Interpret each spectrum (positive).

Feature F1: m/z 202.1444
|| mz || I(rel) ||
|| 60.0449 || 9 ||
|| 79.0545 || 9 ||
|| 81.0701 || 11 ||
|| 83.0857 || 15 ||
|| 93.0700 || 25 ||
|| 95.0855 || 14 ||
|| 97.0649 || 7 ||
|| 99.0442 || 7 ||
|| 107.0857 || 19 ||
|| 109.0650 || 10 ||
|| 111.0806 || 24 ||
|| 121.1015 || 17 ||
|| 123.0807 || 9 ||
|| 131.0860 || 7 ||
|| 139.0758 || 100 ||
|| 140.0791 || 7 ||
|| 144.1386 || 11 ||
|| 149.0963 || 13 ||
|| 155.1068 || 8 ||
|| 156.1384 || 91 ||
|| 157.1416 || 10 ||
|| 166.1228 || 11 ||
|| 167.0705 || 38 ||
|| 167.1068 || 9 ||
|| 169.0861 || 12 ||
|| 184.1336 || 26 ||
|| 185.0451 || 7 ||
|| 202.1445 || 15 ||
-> The ion is C10H20NO3+. It comes off at 2.0 min.
Annotated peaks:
60.0449 = C2H6NO+
79.0545 = C6H7+
81.0701 = C6H9+
83.0857 = C6H11+
93.0700 = C7H9+
95.0855 = C7H11+
97.0649 = C6H9O+
99.0442 = C5H7O2+
107.0857 = C8H11+
109.0650 = C7H9O+
111.0806 = C7H11O+
121.1015 = C9H13+
123.0807 = C8H11O+
131.0860 = C10H11+
139.0758 = C8H11O2+
144.1386 = C8H18NO+
149.0963 = C10H13O+
155.1068 = C9H15O2+
156.1384 = C9H18NO+
166.1228 = C10H16NO+
167.1068 = C10H15O2+
184.1336 = C10H18NO2+
202.1445 = precursor

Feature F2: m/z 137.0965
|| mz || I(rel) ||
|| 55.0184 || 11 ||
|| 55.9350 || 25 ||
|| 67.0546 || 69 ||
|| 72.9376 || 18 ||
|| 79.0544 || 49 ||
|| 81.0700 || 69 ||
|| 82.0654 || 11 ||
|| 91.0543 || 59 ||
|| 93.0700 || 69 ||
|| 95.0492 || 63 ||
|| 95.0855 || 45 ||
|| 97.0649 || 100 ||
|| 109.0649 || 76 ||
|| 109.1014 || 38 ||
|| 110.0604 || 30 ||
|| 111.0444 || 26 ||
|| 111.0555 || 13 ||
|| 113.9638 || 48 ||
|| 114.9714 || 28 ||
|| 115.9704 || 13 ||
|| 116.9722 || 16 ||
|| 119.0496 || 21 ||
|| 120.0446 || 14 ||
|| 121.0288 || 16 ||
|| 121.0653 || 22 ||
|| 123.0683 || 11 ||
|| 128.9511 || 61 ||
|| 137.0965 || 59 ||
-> The ion is C9H13O+. Possibly formed in the source. It comes off at 1.6 min.
Annotated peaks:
55.0184 = C3H3O+
67.0546 = C5H7+
79.0544 = C6H7+
81.0700 = C6H9+
91.0543 = C7H7+
93.0700 = C7H9+
95.0492 = C6H7O+
95.0855 = C7H11+
97.0649 = C6H9O+
109.0649 = C7H9O+
109.1014 = C8H13+
121.0653 = C8H9O+
137.0965 = precursor

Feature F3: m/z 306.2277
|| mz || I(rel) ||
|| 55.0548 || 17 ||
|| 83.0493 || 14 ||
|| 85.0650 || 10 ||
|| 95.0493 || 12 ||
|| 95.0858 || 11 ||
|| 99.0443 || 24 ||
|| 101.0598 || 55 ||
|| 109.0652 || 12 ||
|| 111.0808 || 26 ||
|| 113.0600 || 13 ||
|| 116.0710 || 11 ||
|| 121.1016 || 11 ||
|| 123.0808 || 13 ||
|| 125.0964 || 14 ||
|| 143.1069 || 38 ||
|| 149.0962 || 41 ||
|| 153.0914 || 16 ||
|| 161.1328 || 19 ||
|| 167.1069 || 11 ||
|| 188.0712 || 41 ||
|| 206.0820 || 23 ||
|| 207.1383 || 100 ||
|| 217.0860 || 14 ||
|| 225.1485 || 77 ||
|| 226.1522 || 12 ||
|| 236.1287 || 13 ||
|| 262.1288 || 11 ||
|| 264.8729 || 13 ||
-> Ion formula probably C15H32NO5+. It comes off at 1.6 min.
Annotated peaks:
55.0548 = C4H7+
83.0493 = C5H7O+
85.0650 = C5H9O+
95.0493 = C6H7O+
95.0858 = C7H11+
99.0443 = C5H7O2+
101.0598 = C5H9O2+
109.0652 = C7H9O+
111.0808 = C7H11O+
113.0600 = C6H9O2+
121.1016 = C9H13+
123.0808 = C8H11O+
125.0964 = C8H13O+
143.1069 = C8H15O2+
149.0962 = C10H13O+
153.0914 = C9H13O2+
161.1328 = C12H17+
167.1069 = C10H15O2+
207.1383 = C13H19O2+
225.1485 = C13H21O3+

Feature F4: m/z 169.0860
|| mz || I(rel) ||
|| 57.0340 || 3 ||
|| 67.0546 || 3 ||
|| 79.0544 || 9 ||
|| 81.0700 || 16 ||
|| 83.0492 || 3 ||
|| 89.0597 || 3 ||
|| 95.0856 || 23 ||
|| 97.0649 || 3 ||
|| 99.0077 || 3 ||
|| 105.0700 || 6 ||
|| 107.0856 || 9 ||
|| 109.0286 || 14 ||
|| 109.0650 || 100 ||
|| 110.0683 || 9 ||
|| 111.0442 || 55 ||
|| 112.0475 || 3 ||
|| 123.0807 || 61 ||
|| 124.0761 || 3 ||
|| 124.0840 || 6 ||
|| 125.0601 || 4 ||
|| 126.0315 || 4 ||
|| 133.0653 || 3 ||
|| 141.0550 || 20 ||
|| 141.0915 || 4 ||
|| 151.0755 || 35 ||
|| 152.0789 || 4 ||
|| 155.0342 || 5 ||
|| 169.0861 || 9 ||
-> The ion is C9H13O3+. It comes off at 1.9 min.
Annotated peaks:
79.0544 = C6H7+
81.0700 = C6H9+
95.0856 = C7H11+
105.0700 = C8H9+
107.0856 = C8H11+
109.0286 = C6H5O2+
109.0650 = C7H9O+
111.0442 = C6H7O2+
123.0807 = C8H11O+
125.0601 = C7H9O2+
141.0550 = C7H9O3+
151.0755 = C9H11O2+
169.0861 = precursor

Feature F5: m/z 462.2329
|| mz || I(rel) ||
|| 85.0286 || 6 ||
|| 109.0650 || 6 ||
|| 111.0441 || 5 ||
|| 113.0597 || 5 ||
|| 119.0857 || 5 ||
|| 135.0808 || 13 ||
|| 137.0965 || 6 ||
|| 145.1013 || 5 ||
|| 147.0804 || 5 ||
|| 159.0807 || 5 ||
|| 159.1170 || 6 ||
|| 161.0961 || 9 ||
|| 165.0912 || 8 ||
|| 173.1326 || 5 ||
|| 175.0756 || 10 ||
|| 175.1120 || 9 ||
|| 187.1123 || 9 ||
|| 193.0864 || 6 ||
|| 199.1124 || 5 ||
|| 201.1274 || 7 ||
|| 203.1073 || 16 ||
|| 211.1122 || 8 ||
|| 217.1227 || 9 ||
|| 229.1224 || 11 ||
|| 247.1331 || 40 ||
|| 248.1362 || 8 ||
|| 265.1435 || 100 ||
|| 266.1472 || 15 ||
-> C21H36NO10+; most likely C21H32O10 as [M+NH4]+. No structure assigned. It comes off at 1.8 min.
Annotated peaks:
85.0286 = C4H5O2+
109.0650 = C7H9O+
111.0441 = C6H7O2+
113.0597 = C6H9O2+
119.0857 = C9H11+
135.0808 = C9H11O+
137.0965 = C9H13O+
145.1013 = C11H13+
147.0804 = C10H11O+
159.0807 = C11H11O+
159.1170 = C12H15+
161.0961 = C11H13O+
165.0912 = C10H13O2+
173.1326 = C13H17+
175.0756 = C11H11O2+
175.1120 = C12H15O+
187.1123 = C13H15O+
193.0864 = C11H13O3+
199.1124 = C14H15O+
201.1274 = C14H17O+
203.1073 = C13H15O2+
211.1122 = C15H15O+
217.1227 = C14H17O2+
229.1224 = C15H17O2+
247.1331 = C15H19O3+
265.1435 = C15H21O4+
Structure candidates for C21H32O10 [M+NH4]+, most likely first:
dihydrophaseic acid 4-O-glucoside, CC(C=CC1(O)C2(C)COC1(C)CC(OC1OC(CO)C(O)C(O)C1O)C2)=CC(=O)O: 28%
CC1C2(OC3OC(CO)C(O)C(O)C3O)CC34CC(=O)OC3(CC(O)C4C)C1(C)CO2: 5%
none of these: 67%

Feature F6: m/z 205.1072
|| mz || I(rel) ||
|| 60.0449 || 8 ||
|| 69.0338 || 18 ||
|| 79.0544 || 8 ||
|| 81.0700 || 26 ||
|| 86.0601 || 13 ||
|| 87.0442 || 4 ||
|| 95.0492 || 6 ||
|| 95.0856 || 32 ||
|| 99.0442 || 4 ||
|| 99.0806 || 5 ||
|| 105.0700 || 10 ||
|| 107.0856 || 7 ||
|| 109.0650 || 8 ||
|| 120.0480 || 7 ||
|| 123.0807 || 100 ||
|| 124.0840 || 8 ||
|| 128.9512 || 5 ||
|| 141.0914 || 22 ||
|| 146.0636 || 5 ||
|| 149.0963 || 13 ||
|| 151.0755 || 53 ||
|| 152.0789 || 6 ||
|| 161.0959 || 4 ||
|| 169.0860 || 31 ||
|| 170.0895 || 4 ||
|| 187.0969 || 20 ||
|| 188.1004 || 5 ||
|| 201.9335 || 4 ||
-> C9H17O5+; most likely C9H16O5 as [M+H]+. No structure assigned. It comes off at 1.9 min.
Annotated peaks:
69.0338 = C4H5O+
79.0544 = C6H7+
81.0700 = C6H9+
95.0492 = C6H7O+
95.0856 = C7H11+
99.0806 = C6H11O+
105.0700 = C8H9+
107.0856 = C8H11+
109.0650 = C7H9O+
123.0807 = C8H11O+
141.0914 = C8H13O2+
151.0755 = C9H11O2+
169.0860 = C9H13O3+
187.0969 = C9H15O4+

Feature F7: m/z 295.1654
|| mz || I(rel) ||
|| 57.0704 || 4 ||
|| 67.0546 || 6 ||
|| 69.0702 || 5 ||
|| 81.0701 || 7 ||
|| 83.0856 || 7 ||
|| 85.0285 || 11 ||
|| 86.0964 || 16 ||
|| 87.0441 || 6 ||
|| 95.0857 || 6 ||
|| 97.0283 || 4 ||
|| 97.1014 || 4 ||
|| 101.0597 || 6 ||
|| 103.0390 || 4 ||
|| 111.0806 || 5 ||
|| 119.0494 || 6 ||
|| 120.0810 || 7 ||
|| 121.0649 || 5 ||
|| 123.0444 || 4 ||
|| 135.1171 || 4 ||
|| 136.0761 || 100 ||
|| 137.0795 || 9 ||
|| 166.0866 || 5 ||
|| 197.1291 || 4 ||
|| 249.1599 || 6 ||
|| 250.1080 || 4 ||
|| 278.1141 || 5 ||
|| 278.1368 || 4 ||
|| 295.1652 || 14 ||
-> C15H22N2O4, [M+H]+: H-Tyr-Leu-OH or an isomer (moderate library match). CC(C)CC(NC(=O)C(N)Cc1ccc(O)cc1)C(=O)O Ambiguous: H-Tyr-Ile-OH (CCC(C)C(NC(=O)C(N)Cc1ccc(O)cc1)C(=O)O) fits too. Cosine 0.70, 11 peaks. It comes off at 1.7 min.
Annotated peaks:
86.0964 = C5H12N+
119.0494 = C8H7O+
120.0810 = C8H10N+
121.0649 = C8H9O+
136.0761 = C8H10NO+
166.0866 = C9H12NO2+
249.1599 = C14H21N2O2+
295.1652 = precursor

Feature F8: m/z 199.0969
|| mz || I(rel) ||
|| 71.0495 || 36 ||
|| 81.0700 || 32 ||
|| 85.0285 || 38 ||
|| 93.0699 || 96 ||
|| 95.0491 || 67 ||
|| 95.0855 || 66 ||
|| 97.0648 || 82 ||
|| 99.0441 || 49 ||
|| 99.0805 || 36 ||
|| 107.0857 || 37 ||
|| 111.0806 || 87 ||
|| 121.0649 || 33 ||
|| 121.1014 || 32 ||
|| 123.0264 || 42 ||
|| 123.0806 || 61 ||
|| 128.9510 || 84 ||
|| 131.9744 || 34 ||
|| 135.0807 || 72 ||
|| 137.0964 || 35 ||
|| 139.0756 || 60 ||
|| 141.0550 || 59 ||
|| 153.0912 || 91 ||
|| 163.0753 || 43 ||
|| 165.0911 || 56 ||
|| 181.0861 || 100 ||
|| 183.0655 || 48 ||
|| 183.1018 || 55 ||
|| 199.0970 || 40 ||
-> The ion is C10H15O4+. It comes off at 2.0 min.
Annotated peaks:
71.0495 = C4H7O+
81.0700 = C6H9+
85.0285 = C4H5O2+
93.0699 = C7H9+
95.0491 = C6H7O+
95.0855 = C7H11+
97.0648 = C6H9O+
99.0441 = C5H7O2+
99.0805 = C6H11O+
107.0857 = C8H11+
111.0806 = C7H11O+
121.0649 = C8H9O+
121.1014 = C9H13+
123.0806 = C8H11O+
135.0807 = C9H11O+
137.0964 = C9H13O+
139.0756 = C8H11O2+
141.0550 = C7H9O3+
153.0912 = C9H13O2+
163.0753 = C10H11O2+
181.0861 = C10H13O3+
183.0655 = C9H11O4+
199.0970 = precursor

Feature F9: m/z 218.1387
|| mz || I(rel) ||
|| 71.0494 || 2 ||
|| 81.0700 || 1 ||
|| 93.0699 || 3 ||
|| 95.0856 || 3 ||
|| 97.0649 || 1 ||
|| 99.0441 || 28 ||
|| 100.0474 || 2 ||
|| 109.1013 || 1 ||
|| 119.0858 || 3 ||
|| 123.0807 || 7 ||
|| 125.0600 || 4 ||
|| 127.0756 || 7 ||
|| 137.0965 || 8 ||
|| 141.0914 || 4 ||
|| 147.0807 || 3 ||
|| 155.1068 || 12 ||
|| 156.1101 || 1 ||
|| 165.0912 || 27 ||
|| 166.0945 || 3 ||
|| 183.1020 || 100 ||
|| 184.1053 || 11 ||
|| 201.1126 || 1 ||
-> C10H20NO4+; most likely C10H16O4 as [M+NH4]+. No structure assigned. It comes off at 1.8 min.
Annotated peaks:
99.0441 = C5H7O2+
123.0807 = C8H11O+
127.0756 = C7H11O2+
137.0965 = C9H13O+
141.0914 = C8H13O2+
155.1068 = C9H15O2+
165.0912 = C10H13O2+
183.1020 = C10H15O3+
Structure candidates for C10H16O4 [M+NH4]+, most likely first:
6,9-dioxo-decanoic acid, CC(=O)CCC(=O)CCCCC(=O)O: 18%
none of these: 82%

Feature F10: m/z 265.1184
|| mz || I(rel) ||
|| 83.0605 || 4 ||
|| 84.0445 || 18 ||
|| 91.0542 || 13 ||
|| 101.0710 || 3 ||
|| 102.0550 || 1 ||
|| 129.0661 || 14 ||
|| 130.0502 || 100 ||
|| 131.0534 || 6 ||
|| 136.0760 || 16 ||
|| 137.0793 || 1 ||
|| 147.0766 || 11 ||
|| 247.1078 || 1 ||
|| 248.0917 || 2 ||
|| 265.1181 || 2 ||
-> Phenylacetylglutamine, C13H16N2O4, [M+H]+, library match (level 2). SMILES NC(=O)CCC(NC(=O)Cc1ccccc1)C(=O)O. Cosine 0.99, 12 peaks. It comes off at 2.0 min.
Annotated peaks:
83.0605 = C4H7N2+
84.0445 = C4H6NO+
91.0542 = C7H7+ benzyl/tropylium
101.0710 = C4H9N2O+
102.0550 = C4H8NO2+
129.0661 = C5H9N2O2+
130.0502 = C5H8NO3+ (*C(CCC(N)=O)C(=O)O)
136.0760 = C8H10NO+ (*NC(=O)Cc1ccccc1)
147.0766 = C5H11N2O3+ (*NC(CCC(N)=O)C(=O)O)
247.1078 = C13H15N2O3+
248.0917 = C13H14NO4+
265.1181 = precursor

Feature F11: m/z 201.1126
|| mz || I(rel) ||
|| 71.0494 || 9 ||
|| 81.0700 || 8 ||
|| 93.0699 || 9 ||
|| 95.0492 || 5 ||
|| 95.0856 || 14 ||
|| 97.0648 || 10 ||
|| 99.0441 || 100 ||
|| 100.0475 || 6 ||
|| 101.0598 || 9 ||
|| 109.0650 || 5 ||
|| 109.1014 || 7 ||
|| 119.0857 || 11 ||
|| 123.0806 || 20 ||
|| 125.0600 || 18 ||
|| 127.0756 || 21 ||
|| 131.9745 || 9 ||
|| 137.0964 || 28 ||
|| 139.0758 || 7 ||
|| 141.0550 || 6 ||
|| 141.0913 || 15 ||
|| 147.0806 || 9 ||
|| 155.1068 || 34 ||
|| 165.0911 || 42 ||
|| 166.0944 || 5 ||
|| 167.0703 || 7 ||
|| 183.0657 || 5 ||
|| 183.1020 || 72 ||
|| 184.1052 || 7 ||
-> C10H17O4+; most likely C10H16O4 as [M+H]+. No structure assigned. It comes off at 1.8 min.
Annotated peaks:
71.0494 = C4H7O+
81.0700 = C6H9+
93.0699 = C7H9+
95.0492 = C6H7O+
95.0856 = C7H11+
97.0648 = C6H9O+
99.0441 = C5H7O2+
101.0598 = C5H9O2+
109.0650 = C7H9O+
109.1014 = C8H13+
119.0857 = C9H11+
123.0806 = C8H11O+
125.0600 = C7H9O2+
127.0756 = C7H11O2+
137.0964 = C9H13O+
139.0758 = C8H11O2+
141.0550 = C7H9O3+
141.0913 = C8H13O2+
147.0806 = C10H11O+
155.1068 = C9H15O2+
165.0911 = C10H13O2+
167.0703 = C9H11O3+
183.1020 = C10H15O3+
Structure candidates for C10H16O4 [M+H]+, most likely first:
6,9-dioxo-decanoic acid, CC(=O)CCC(=O)CCCCC(=O)O: 31%
none of these: 69%

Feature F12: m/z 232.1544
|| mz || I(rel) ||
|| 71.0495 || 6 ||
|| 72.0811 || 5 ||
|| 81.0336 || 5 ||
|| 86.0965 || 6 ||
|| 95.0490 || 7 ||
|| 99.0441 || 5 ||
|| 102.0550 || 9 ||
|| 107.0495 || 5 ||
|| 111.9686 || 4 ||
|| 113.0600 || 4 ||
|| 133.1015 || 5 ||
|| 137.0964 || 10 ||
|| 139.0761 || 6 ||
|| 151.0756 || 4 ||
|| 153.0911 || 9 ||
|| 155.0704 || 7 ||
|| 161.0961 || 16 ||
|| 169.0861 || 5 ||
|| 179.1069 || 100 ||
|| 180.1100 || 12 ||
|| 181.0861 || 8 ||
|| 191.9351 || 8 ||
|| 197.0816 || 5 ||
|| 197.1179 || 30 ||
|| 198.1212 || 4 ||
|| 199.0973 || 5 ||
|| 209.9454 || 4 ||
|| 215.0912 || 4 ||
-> C11H22NO4+; most likely C11H18O4 as [M+NH4]+. No structure assigned. It comes off at 1.8 min.
Annotated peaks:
71.0495 = C4H7O+
81.0336 = C5H5O+
95.0490 = C6H7O+
99.0441 = C5H7O2+
107.0495 = C7H7O+
113.0600 = C6H9O2+
133.1015 = C10H13+
137.0964 = C9H13O+
139.0761 = C8H11O2+
151.0756 = C9H11O2+
153.0911 = C9H13O2+
155.0704 = C8H11O3+
161.0961 = C11H13O+
169.0861 = C9H13O3+
179.1069 = C11H15O2+
197.1179 = C11H17O3+

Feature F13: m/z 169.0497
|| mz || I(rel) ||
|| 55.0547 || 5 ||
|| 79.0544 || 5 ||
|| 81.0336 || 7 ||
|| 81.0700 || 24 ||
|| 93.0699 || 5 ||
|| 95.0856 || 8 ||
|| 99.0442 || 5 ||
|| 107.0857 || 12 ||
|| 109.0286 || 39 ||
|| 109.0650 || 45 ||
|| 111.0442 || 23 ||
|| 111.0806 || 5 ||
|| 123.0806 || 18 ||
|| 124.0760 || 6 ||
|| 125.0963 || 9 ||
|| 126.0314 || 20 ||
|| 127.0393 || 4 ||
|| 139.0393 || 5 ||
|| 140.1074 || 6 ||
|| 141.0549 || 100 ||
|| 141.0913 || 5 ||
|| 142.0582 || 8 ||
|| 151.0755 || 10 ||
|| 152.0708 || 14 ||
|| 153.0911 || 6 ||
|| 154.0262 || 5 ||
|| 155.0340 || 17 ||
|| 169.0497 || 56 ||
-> C8H9O4+; most likely C8H8O4 as [M+H]+. No structure assigned. It comes off at 2.0 min.
Annotated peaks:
55.0547 = C4H7+
79.0544 = C6H7+
81.0336 = C5H5O+
81.0700 = C6H9+
99.0442 = C5H7O2+
109.0286 = C6H5O2+
111.0442 = C6H7O2+
126.0314 = C6H6O3+•
127.0393 = C6H7O3+
139.0393 = C7H7O3+
141.0549 = C7H9O3+
155.0340 = C7H7O4+
169.0497 = precursor
Structure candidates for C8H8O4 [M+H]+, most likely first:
2,6-Dimethoxyquinone, COC1=CC(=O)C=C(OC)C1=O: 18%
2,5-Dimethoxy-1,4-benzoquinone, COC1=CC(=O)C(OC)=CC1=O: 14%
4,5-dimethoxycyclohexa-3,5-diene-1,2-dione, COC1=CC(=O)C(=O)C=C1OC: 5%
3,5-dimethoxycyclohexa-3,5-diene-1,2-dione, COC1=CC(=O)C(=O)C(OC)=C1: 4%
none of these: 59%

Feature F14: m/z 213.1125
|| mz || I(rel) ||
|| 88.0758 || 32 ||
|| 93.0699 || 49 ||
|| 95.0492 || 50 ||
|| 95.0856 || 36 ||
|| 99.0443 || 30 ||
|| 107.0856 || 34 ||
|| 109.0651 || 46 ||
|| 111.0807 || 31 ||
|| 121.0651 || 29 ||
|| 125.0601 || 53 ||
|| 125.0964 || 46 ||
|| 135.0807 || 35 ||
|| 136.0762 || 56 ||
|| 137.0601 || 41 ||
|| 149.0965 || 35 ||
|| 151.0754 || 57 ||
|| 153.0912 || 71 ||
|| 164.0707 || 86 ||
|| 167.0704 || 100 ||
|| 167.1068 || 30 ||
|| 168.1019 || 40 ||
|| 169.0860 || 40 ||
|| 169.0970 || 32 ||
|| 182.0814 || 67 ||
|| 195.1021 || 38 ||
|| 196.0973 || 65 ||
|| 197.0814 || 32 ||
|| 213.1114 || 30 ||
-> C11H17O4+; most likely C11H16O4 as [M+H]+. No structure assigned. It comes off at 1.9 min.
Annotated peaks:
93.0699 = C7H9+
95.0492 = C6H7O+
95.0856 = C7H11+
99.0443 = C5H7O2+
107.0856 = C8H11+
109.0651 = C7H9O+
111.0807 = C7H11O+
121.0651 = C8H9O+
125.0601 = C7H9O2+
125.0964 = C8H13O+
135.0807 = C9H11O+
137.0601 = C8H9O2+
149.0965 = C10H13O+
151.0754 = C9H11O2+
153.0912 = C9H13O2+
167.0704 = C9H11O3+
167.1068 = C10H15O2+
169.0860 = C9H13O3+
195.1021 = C11H15O3+
197.0814 = C10H13O4+
213.1114 = precursor

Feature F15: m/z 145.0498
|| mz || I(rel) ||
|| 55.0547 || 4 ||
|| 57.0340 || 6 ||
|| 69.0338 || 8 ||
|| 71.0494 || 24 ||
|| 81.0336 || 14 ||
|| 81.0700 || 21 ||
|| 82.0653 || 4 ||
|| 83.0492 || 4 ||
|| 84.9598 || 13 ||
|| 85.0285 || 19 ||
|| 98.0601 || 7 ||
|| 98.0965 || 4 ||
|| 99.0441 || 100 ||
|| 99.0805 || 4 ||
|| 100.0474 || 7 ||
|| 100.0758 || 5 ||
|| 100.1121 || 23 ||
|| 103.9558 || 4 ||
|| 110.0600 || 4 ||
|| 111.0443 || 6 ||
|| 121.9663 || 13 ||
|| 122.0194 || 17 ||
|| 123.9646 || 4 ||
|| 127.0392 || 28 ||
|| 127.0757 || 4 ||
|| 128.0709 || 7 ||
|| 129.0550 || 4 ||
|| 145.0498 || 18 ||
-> The ion is C6H9O4+. It comes off at 1.7 min.
Annotated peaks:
57.0340 = C3H5O+
69.0338 = C4H5O+
71.0494 = C4H7O+
81.0336 = C5H5O+
85.0285 = C4H5O2+
99.0441 = C5H7O2+
127.0392 = C6H7O3+
145.0498 = precursor

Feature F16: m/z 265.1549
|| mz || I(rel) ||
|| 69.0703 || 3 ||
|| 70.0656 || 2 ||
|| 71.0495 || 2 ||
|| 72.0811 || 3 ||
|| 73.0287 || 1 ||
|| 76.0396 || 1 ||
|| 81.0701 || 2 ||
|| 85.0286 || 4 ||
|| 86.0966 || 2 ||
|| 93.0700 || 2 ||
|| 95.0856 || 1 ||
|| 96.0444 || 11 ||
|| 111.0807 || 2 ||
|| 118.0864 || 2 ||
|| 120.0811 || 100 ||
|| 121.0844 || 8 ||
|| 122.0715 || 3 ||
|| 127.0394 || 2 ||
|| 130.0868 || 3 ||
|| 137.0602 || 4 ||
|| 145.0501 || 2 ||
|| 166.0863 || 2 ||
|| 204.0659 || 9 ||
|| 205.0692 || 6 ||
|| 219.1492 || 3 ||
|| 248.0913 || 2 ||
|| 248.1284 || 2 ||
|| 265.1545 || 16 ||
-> Formula C14H20N2O3, ion [M+H]+. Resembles Phenylalanylvaline (CC(C)C(NC(=O)C(N)Cc1ccccc1)C(=O)O) but not peak for peak; possibly an isomer. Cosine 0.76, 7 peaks. It comes off at 1.6 min.
Annotated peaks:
70.0656 = C4H8N+
72.0811 = C4H10N+
86.0966 = C5H12N+
118.0864 = C5H12NO2+
120.0811 = C8H10N+
166.0863 = C9H12NO2+
219.1492 = C13H19N2O+
265.1545 = precursor

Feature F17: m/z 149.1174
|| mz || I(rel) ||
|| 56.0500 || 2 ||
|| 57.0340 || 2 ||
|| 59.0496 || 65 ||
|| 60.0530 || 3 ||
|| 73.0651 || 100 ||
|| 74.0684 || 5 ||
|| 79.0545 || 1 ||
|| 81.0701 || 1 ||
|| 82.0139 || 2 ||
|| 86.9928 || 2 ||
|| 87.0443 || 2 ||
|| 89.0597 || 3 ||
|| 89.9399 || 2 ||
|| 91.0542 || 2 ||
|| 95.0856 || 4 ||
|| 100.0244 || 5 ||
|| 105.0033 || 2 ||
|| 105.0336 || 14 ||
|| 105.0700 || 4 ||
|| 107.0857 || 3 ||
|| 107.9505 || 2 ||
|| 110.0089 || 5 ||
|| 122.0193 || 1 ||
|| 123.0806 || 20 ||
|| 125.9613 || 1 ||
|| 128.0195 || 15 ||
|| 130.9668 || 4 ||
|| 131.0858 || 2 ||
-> C7H17O3+; most likely C7H16O3 as [M+H]+. No structure assigned. It comes off at 1.8 min.
Annotated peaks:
59.0496 = C3H7O+
73.0651 = C4H9O+

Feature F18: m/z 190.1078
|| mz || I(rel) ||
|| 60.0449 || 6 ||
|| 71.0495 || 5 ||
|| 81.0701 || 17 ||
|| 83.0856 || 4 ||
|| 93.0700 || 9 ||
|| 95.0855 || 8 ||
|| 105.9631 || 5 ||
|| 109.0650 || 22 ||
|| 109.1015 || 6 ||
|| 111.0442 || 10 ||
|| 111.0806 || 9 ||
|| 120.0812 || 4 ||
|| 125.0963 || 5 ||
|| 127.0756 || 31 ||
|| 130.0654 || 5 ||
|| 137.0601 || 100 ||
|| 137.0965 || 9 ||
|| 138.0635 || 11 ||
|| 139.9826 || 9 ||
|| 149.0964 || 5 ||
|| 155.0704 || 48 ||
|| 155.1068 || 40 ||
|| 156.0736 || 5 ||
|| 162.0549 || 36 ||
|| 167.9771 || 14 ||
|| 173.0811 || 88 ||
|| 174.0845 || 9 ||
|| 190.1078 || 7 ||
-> The ion is C8H16NO4+. It comes off at 1.6 min.
Annotated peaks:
71.0495 = C4H7O+
81.0701 = C6H9+
83.0856 = C6H11+
93.0700 = C7H9+
95.0855 = C7H11+
109.0650 = C7H9O+
111.0442 = C6H7O2+
111.0806 = C7H11O+
127.0756 = C7H11O2+
137.0601 = C8H9O2+
155.0704 = C8H11O3+
173.0811 = C8H13O4+
190.1078 = precursor

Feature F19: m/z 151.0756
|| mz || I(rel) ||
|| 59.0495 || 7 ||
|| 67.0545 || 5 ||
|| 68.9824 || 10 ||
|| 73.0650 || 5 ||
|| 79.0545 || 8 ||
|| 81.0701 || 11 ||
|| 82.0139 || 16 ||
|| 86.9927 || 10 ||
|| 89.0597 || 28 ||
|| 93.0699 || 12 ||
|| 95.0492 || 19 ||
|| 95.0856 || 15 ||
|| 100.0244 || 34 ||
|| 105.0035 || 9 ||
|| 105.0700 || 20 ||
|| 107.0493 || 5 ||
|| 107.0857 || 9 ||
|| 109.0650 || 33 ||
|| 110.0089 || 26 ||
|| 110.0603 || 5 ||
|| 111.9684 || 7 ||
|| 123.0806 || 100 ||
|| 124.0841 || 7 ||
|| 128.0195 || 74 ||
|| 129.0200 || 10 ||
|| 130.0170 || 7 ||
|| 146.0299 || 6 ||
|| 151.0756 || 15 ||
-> The ion is C9H11O2+. It comes off at 1.8 min.
Annotated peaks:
59.0495 = C3H7O+
67.0545 = C5H7+
79.0545 = C6H7+
81.0701 = C6H9+
93.0699 = C7H9+
95.0492 = C6H7O+
95.0856 = C7H11+
105.0700 = C8H9+
107.0493 = C7H7O+
107.0857 = C8H11+
109.0650 = C7H9O+
123.0806 = C8H11O+
151.0756 = precursor

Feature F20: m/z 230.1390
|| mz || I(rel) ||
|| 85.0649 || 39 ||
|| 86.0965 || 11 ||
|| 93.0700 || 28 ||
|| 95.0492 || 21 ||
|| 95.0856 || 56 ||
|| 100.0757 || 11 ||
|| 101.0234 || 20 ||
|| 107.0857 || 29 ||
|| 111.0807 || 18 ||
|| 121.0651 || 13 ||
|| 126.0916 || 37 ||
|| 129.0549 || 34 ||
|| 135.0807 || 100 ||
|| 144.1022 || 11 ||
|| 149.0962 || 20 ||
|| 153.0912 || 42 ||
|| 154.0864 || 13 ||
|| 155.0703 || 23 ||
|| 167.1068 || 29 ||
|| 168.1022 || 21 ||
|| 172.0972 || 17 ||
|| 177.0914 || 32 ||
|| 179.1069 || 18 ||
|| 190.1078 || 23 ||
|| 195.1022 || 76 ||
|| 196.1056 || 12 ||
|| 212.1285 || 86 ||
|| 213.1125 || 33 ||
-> The ion is C11H20NO4+. It comes off at 2.0 min.
Annotated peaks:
85.0649 = C5H9O+
86.0965 = C5H12N+
93.0700 = C7H9+
95.0492 = C6H7O+
95.0856 = C7H11+
100.0757 = C5H10NO+
101.0234 = C4H5O3+
107.0857 = C8H11+
111.0807 = C7H11O+
121.0651 = C8H9O+
126.0916 = C7H12NO+
129.0549 = C6H9O3+
135.0807 = C9H11O+
144.1022 = C7H14NO2+
149.0962 = C10H13O+
153.0912 = C9H13O2+
154.0864 = C8H12NO2+
155.0703 = C8H11O3+
167.1068 = C10H15O2+
168.1022 = C9H14NO2+
172.0972 = C8H14NO3+
177.0914 = C11H13O2+
190.1078 = C8H16NO4+
195.1022 = C11H15O3+
212.1285 = C11H18NO3+
213.1125 = C11H17O4+

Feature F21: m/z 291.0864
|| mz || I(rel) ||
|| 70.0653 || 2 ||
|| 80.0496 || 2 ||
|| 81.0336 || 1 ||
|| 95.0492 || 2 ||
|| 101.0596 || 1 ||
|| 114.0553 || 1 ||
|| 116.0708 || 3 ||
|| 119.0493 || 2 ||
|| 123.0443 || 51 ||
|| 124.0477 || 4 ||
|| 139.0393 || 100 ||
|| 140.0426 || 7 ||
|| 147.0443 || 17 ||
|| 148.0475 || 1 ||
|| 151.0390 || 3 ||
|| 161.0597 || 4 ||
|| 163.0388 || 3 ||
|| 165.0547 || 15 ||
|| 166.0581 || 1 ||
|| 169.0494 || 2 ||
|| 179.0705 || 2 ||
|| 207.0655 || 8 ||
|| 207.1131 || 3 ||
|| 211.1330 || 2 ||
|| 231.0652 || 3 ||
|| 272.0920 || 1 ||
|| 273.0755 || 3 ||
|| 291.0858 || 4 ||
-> Neutral formula C15H14O6 ([M+H]+); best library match epicatechin, SMILES Oc1cc(O)c2c(c1)OC(c1ccc(O)c(O)c1)C(O)C2. Alternative with the same formula: 3`,4,4`,5,7-Pentahydroxyflavan (Oc1cc(O)c2c(c1)OC(c1ccc(O)c(O)c1)CC2O). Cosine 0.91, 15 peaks. It comes off at 2.0 min.
Annotated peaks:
95.0492 = C6H7O+
119.0493 = C8H7O+
123.0443 = C7H7O2+
139.0393 = C7H7O3+
147.0443 = C9H7O2+
151.0390 = C8H7O3+
161.0597 = C10H9O2+
163.0388 = C9H7O3+
165.0547 = C9H9O3+
169.0494 = C8H9O4+
179.0705 = C10H11O3+
207.0655 = C11H11O4+
291.0858 = precursor

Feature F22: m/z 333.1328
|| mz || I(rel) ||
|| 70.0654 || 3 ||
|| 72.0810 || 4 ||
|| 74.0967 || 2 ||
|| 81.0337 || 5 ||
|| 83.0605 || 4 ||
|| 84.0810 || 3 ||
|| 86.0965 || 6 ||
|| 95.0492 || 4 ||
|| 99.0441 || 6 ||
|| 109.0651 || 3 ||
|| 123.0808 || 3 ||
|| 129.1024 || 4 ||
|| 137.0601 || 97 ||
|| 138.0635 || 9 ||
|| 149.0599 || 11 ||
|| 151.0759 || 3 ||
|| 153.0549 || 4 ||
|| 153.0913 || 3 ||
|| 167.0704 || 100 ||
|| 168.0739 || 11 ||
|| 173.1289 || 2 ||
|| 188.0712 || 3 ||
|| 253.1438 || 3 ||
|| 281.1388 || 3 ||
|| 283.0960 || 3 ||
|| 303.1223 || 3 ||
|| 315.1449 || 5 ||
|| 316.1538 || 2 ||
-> The ion is C18H21O6+. It comes off at 2.0 min.
Annotated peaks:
81.0337 = C5H5O+
99.0441 = C5H7O2+
137.0601 = C8H9O2+
149.0599 = C9H9O2+
167.0704 = C9H11O3+

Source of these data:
Species: Homo sapiens
Acquired on: Q Exactive
Study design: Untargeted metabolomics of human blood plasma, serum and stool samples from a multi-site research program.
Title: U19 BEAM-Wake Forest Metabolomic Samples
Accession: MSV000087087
